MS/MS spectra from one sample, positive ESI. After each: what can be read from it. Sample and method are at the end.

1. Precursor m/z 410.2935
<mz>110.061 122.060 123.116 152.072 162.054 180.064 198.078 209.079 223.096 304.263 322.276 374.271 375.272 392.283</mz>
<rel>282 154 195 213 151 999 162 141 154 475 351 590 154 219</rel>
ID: The ion is C23H40NO5+. tR 6.6 min.
Assigned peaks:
- 392.283: C23H38NO4+ (H2O lost)
- 374.271: C23H36NO3+ (2 H2O lost)
- 322.276: C20H36NO2+ (C3H4O3 lost)
- 304.263: C20H34NO+ (C3H6O4 lost)
- 223.096: C12H15O4+ (C11H25NO lost)
- 198.078: C9H12NO4+
- 180.064: C9H10NO3+
- 162.054: C9H8NO2+
- 152.072: C8H10NO2+
- 123.116: C9H15+
- 122.060: C7H8NO+
- 110.061: C6H8NO+

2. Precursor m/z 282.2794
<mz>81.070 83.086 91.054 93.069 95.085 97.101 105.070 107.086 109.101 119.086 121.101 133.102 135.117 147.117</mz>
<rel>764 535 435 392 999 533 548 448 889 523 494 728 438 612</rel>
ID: The ion is C18H36NO+. tR 8.0 min.
Assigned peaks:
- 147.117: C11H15+ (C7H21NO lost)
- 135.117: C10H15+ (C8H21NO lost)
- 133.102: C10H13+ (C8H23NO lost)
- 121.101: C9H13+ (C9H23NO lost)
- 119.086: C9H11+ (C9H25NO lost)
- 109.101: C8H13+ (C10H23NO lost)
- 107.086: C8H11+ (C10H25NO lost)
- 105.070: C8H9+ (C10H27NO lost)
- 97.101: C7H13+ (C11H23NO lost)
- 95.085: C7H11+ (C11H25NO lost)
- 93.069: C7H9+ (C11H27NO lost)
- 91.054: C7H7+ (C11H29NO lost)
- 83.086: C6H11+ (C12H25NO lost)
- 81.070: C6H9+

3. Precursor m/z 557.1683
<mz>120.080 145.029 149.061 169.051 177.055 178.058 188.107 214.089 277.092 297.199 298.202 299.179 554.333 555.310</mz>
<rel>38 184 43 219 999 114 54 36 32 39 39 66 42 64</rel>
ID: The ion is C28H29O12+. tR 5.2 min.
Assigned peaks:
- 299.179: C23H23+
- 177.055: C10H9O3+
- 169.051: C8H9O4+
- 149.061: C9H9O2+
- 145.029: C9H5O2+

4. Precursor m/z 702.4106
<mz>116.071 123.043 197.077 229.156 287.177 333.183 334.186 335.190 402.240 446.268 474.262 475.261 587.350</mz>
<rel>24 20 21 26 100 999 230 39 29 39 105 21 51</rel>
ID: No confident match or formula. tR 5.9 min.

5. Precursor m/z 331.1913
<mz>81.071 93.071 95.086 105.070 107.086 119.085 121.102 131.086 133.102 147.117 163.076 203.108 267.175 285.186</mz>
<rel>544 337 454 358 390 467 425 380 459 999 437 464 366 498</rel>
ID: The ion is C20H27O4+. tR 5.0 min.
Assigned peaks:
- 285.186: C19H25O2+ (CH2O2 lost)
- 267.175: C19H23O+ (CH2O2 + H2O lost)
- 203.108: C13H15O2+ (C7H12O2 lost)
- 163.076: C10H11O2+ (C10H16O2 lost)
- 147.117: C11H15+ (C9H12O4 lost)
- 133.102: C10H13+ (C10H14O4 lost)
- 131.086: C10H11+
- 121.102: C9H13+
- 119.085: C9H11+
- 107.086: C8H11+
- 105.070: C8H9+
- 95.086: C7H11+
- 93.071: C7H9+
- 81.071: C6H9+

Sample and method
Species: Mus musculus
Instrument: maXis
Preparation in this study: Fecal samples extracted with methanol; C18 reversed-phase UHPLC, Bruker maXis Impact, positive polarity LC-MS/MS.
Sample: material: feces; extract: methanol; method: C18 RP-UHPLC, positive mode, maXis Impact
Data set: SEED Mouse Fecal
Keywords: mouse, fecal, SEED
